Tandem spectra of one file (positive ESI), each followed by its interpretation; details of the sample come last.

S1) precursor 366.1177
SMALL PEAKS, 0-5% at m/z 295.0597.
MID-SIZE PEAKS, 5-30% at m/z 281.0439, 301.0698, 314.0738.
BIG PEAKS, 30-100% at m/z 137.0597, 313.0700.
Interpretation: The ion is C17H20NO8+. Confidence 0.96. Observed at 6.9 min.
Peak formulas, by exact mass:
313.0700 C17H13O6+
301.0698 C16H13O6+
281.0439 C16H9O5+
137.0597 C8H9O2+

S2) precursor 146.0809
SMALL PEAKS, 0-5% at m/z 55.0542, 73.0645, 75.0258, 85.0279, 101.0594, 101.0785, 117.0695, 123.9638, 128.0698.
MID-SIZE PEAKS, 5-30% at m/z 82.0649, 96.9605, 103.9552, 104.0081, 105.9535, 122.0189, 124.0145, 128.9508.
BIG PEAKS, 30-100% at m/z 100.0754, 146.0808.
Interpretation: Likely formula C6H11NO3 ([M+H]+, ion C6H12NO3+). Class: Carboxylic acids and derivatives. Confidence 0.95. Observed at 7.0 min.
Peak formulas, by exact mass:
146.0808 C6H12NO3+ precursor
101.0594 C5H9O2+
100.0754 C5H10NO+
82.0649 C5H8N+
Possible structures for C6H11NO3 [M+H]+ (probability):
CN1CC(O)CC1C(=O)O: 6%
O=C(O)C1CCC(O)CN1: 6%
O=C(O)C1CC(O)CCN1: 3%
none of these: 85%

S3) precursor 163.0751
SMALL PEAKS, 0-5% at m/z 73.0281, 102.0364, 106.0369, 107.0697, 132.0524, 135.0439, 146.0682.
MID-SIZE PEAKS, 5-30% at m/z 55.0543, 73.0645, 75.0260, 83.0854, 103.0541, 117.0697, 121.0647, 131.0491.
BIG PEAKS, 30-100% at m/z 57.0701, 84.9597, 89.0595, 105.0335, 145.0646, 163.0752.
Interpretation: The ion is C10H11O2+. Confidence 1.00. Observed at 7.0 min.
Peak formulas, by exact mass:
163.0752 C10H11O2+ precursor
145.0646 C10H9O+
135.0439 C8H7O2+
131.0491 C9H7O+
121.0647 C8H9O+
117.0697 C9H9+
105.0335 C7H5O+
103.0541 C8H7+
55.0543 C4H7+

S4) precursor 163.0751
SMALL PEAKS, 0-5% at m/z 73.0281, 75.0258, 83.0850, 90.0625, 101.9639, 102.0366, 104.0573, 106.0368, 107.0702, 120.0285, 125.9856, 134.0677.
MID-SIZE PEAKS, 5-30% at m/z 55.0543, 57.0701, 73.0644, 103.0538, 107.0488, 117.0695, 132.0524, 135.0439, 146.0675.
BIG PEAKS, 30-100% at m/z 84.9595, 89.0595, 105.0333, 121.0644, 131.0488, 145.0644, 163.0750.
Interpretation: The ion is C10H11O2+. May be an in-source fragment. Confidence 1.00. Observed at 6.8 min.
Peak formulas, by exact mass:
163.0750 C10H11O2+ precursor
145.0644 C10H9O+
135.0439 C8H7O2+
131.0488 C9H7O+
121.0644 C8H9O+
117.0695 C9H9+
107.0488 C7H7O+
105.0333 C7H5O+
103.0538 C8H7+
73.0281 C3H5O2+
55.0543 C4H7+

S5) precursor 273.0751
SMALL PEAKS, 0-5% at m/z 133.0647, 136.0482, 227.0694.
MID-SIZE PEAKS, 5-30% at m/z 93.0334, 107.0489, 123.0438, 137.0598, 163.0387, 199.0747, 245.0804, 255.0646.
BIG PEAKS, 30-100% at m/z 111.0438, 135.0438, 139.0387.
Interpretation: Level 3: related to the [M+H]+ ion of Dihydrodaidzein, O=C1c2ccc(O)cc2OCC1c1ccc(O)cc1, with +O (+15.9949 Da). So [M+H]+ of C15H12O5. Probably an extra oxygen (hydroxylated or oxidized form); the site is not known. The formula is firmer than the structure. Observed at 7.2 min.
Peak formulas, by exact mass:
255.0646 C15H11O4+
245.0804 C14H13O4+
227.0694 C14H11O3+
199.0747 C13H11O2+
163.0387 C9H7O3+
139.0387 C7H7O3+
137.0598 C8H9O2+
135.0438 C8H7O2+
123.0438 C7H7O2+
111.0438 C6H7O2+
107.0489 C7H7O+
93.0334 C6H5O+

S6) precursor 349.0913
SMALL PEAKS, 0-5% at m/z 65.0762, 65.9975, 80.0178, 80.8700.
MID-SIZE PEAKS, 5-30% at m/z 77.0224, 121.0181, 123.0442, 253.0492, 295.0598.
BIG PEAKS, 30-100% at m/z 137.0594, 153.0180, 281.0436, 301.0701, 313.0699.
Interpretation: Likely formula C17H16O8 ([M+H]+, ion C17H17O8+). Confidence 0.98. Observed at 7.1 min.
Peak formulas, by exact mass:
313.0699 C17H13O6+
301.0701 C16H13O6+
295.0598 C17H11O5+
281.0436 C16H9O5+
253.0492 C15H9O4+
153.0180 C7H5O4+
137.0594 C8H9O2+
123.0442 C7H7O2+
77.0224 C2H5O3+

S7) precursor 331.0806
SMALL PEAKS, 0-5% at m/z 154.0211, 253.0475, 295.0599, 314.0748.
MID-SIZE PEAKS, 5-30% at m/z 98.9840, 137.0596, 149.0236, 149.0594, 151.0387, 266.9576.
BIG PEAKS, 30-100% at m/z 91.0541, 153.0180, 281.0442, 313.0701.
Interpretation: The ion is C17H15O7+. Confidence 1.00. Observed at 7.0 min.
Peak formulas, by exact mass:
313.0701 C17H13O6+
281.0442 C16H9O5+
153.0180 C7H5O4+
151.0387 C8H7O3+
149.0594 C9H9O2+
149.0236 C8H5O3+
137.0596 C8H9O2+
91.0541 C7H7+

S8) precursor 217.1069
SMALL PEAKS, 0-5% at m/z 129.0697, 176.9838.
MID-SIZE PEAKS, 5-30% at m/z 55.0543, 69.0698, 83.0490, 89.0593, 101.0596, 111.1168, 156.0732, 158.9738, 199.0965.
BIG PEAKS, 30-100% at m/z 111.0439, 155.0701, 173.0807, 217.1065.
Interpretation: The ion is C10H17O5+. Confidence 0.99. Observed at 7.1 min.
Peak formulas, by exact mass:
217.1065 C10H17O5+ precursor
199.0965 C10H15O4+
173.0807 C8H13O4+
155.0701 C8H11O3+
111.1168 C8H15+
111.0439 C6H7O2+
101.0596 C5H9O2+
89.0593 C4H9O2+
83.0490 C5H7O+
69.0698 C5H9+
55.0543 C4H7+

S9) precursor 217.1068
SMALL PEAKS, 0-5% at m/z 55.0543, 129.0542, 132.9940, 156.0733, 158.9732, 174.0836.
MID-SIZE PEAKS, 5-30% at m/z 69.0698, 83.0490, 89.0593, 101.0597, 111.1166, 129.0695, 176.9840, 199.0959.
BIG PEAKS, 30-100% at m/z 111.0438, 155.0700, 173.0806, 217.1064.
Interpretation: The ion is C10H17O5+. Confidence 0.99. Observed at 7.0 min.
Peak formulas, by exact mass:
217.1064 C10H17O5+ precursor
199.0959 C10H15O4+
173.0806 C8H13O4+
155.0700 C8H11O3+
129.0542 C6H9O3+
111.1166 C8H15+
111.0438 C6H7O2+
101.0597 C5H9O2+
89.0593 C4H9O2+
83.0490 C5H7O+
69.0698 C5H9+
55.0543 C4H7+

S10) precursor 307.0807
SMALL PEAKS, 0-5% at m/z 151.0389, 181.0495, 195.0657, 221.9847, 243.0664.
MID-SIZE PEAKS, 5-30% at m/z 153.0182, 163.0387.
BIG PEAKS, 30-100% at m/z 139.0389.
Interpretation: Formula C15H14O7, ion [M+H]+. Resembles Epigallocatechin (Oc1cc(O)c2c(c1)OC(c1cc(O)c(O)c(O)c1)C(O)C2) but not peak for peak; possibly an isomer. Belongs to Flavonoids. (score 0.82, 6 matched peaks). Observed at 6.9 min.
Peak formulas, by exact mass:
195.0657 C10H11O4+
181.0495 C9H9O4+
163.0387 C9H7O3+
151.0389 C8H7O3+
139.0389 C7H7O3+

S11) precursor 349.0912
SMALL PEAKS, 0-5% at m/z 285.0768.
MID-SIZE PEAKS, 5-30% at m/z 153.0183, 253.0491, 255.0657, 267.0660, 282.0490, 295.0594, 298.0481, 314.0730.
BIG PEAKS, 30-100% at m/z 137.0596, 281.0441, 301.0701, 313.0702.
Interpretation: Likely formula C17H16O8 ([M+H]+, ion C17H17O8+). Confidence 0.99. Observed at 7.0 min.
Peak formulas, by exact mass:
313.0702 C17H13O6+
301.0701 C16H13O6+
295.0594 C17H11O5+
285.0768 C16H13O5+
281.0441 C16H9O5+
267.0660 C16H11O4+
255.0657 C15H11O4+
253.0491 C15H9O4+
153.0183 C7H5O4+
137.0596 C8H9O2+

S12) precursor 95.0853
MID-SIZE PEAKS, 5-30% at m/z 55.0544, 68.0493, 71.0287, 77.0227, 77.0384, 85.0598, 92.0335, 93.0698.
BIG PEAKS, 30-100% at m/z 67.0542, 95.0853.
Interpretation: The ion is C7H11+. Confidence 1.00. Observed at 6.8 min.
Peak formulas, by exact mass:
95.0853 C7H11+ precursor
67.0542 C5H7+
55.0544 C4H7+

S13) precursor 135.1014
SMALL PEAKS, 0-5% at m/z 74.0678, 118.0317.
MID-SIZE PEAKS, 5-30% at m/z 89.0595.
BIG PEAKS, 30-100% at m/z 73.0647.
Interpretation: The ion is C6H15O3+. Class: Organooxygen compounds. Confidence 1.00. Observed at 6.9 min.
Peak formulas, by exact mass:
89.0595 C4H9O2+
73.0647 C4H9O+

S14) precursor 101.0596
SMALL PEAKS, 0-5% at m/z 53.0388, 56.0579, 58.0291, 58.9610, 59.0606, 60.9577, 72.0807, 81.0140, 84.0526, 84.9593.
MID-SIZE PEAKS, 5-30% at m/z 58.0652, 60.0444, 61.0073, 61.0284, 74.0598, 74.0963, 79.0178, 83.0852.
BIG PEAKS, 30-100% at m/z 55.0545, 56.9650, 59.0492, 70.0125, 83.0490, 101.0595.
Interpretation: The ion is C5H9O2+. May be an in-source fragment. Confidence 1.00. Observed at 6.8 min.
Peak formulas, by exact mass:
101.0595 C5H9O2+ precursor
83.0490 C5H7O+
61.0284 C2H5O2+
59.0492 C3H7O+
55.0545 C4H7+
53.0388 C4H5+

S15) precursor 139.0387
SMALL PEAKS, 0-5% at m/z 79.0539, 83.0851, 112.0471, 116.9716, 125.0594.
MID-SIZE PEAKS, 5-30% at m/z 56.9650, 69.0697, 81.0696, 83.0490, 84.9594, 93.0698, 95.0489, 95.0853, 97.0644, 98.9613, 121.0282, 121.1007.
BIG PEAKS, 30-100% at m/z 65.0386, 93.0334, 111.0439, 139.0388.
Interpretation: The ion is C7H7O3+. May be an in-source fragment. Confidence 1.00. Observed at 7.1 min.
Peak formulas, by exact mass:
139.0388 C7H7O3+ precursor
121.0282 C7H5O2+
111.0439 C6H7O2+
95.0489 C6H7O+
93.0334 C6H5O+
83.0490 C5H7O+
65.0386 C5H5+

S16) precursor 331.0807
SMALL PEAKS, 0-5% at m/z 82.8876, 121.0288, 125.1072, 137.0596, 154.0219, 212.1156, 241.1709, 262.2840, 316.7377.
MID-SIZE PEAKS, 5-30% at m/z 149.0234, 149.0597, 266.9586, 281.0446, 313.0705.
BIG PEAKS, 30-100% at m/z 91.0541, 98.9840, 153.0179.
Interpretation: The ion is C17H15O7+. Confidence 1.00. Observed at 7.1 min.
Peak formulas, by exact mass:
313.0705 C17H13O6+
281.0446 C16H9O5+
153.0179 C7H5O4+
149.0597 C9H9O2+
149.0234 C8H5O3+
137.0596 C8H9O2+
121.0288 C7H5O2+
91.0541 C7H7+

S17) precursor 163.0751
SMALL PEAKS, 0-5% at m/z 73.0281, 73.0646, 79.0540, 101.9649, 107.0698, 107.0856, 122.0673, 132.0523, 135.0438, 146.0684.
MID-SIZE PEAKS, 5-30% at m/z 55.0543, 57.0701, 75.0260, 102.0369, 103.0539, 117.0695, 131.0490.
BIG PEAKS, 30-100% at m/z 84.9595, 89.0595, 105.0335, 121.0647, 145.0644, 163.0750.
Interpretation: The ion is C10H11O2+. Confidence 1.00. Observed at 7.1 min.
Peak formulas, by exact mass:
163.0750 C10H11O2+ precursor
145.0644 C10H9O+
131.0490 C9H7O+
121.0647 C8H9O+
117.0695 C9H9+
105.0335 C7H5O+
103.0539 C8H7+
79.0540 C6H7+
55.0543 C4H7+

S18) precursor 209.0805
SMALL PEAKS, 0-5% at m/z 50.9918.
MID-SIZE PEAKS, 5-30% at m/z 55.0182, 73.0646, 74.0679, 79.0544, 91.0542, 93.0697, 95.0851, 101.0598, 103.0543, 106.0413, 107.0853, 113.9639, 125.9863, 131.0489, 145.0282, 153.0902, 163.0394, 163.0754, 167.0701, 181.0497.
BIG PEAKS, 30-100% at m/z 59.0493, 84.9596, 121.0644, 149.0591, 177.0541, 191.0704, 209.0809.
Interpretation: The ion is C11H13O4+. Confidence 1.00. Observed at 7.2 min.
Peak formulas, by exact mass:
209.0809 C11H13O4+ precursor
191.0704 C11H11O3+
181.0497 C9H9O4+
177.0541 C10H9O3+
167.0701 C9H11O3+
163.0754 C10H11O2+
163.0394 C9H7O3+
153.0902 C9H13O2+
149.0591 C9H9O2+
145.0282 C9H5O2+
131.0489 C9H7O+
121.0644 C8H9O+
107.0853 C8H11+
103.0543 C8H7+
101.0598 C5H9O2+
95.0851 C7H11+
93.0697 C7H9+
91.0542 C7H7+
79.0544 C6H7+
73.0646 C4H9O+
59.0493 C3H7O+
55.0182 C3H3O+
Possible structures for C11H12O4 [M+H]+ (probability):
Sinapaldehyde, COc1cc(C=CC=O)cc(OC)c1O: 19%
Methyl ferulate, COC(=O)C=Cc1ccc(O)c(OC)c1: 6%
none of these: 75%

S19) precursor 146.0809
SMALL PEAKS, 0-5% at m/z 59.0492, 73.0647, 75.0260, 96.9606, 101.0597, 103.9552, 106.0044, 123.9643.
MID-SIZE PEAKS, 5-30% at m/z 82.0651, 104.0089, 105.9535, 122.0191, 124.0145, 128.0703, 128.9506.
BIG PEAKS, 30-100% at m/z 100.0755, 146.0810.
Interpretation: Likely formula C6H11NO3 ([M+H]+, ion C6H12NO3+). Class: Carboxylic acids and derivatives. Confidence 0.95. Observed at 7.2 min.
Peak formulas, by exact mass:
146.0810 C6H12NO3+ precursor
128.0703 C6H10NO2+
100.0755 C5H10NO+
82.0651 C5H8N+
Possible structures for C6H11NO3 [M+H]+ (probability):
CN1CC(O)CC1C(=O)O: 6%
O=C(O)C1CCC(O)CN1: 6%
O=C(O)C1CC(O)CCN1: 3%
none of these: 85%

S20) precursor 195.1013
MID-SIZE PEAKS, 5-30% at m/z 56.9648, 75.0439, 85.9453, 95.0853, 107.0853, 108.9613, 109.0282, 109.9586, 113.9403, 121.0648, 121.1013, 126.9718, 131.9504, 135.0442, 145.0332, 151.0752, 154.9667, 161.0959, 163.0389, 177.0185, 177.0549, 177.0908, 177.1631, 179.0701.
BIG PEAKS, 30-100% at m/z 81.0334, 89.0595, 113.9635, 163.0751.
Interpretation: Likely formula C11H14O3 ([M+H]+, ion C11H15O3+). Confidence 0.90. Observed at 7.3 min.
Peak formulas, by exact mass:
179.0701 C10H11O3+
177.0908 C11H13O2+
163.0751 C10H11O2+
151.0752 C9H11O2+
135.0442 C8H7O2+
121.1013 C9H13+
121.0648 C8H9O+
109.0282 C6H5O2+
107.0853 C8H11+
95.0853 C7H11+
81.0334 C5H5O+
75.0439 C3H7O2+

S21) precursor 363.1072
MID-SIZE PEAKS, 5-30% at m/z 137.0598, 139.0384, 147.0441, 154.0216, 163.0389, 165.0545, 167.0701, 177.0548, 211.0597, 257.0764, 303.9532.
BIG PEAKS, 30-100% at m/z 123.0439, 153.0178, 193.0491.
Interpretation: The ion is C18H19O8+. Confidence 1.00. Observed at 7.1 min.
Peak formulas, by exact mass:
211.0597 C10H11O5+
193.0491 C10H9O4+
177.0548 C10H9O3+
167.0701 C9H11O3+
165.0545 C9H9O3+
163.0389 C9H7O3+
153.0178 C7H5O4+
147.0441 C9H7O2+
139.0384 C7H7O3+
137.0598 C8H9O2+
123.0439 C7H7O2+

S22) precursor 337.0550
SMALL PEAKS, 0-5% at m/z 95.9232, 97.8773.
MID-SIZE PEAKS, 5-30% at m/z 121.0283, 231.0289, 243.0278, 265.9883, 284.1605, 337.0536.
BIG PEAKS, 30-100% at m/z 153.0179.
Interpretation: C15H13O9+ fits the precursor and fragments; [M+H]+ of C15H12O9. Structure not assigned. Observed at 6.8 min.
Peak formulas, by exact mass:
337.0536 C15H13O9+ precursor
243.0278 C13H7O5+
231.0289 C12H7O5+
153.0179 C7H5O4+
121.0283 C7H5O2+

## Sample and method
Organisms in the study include: Aspergillaceae sp., Meruliaceae sp.
Acquired on: Q Exactive Plus
Extract: 50/50 methanol/water
Material: unwetted wood shavings
Data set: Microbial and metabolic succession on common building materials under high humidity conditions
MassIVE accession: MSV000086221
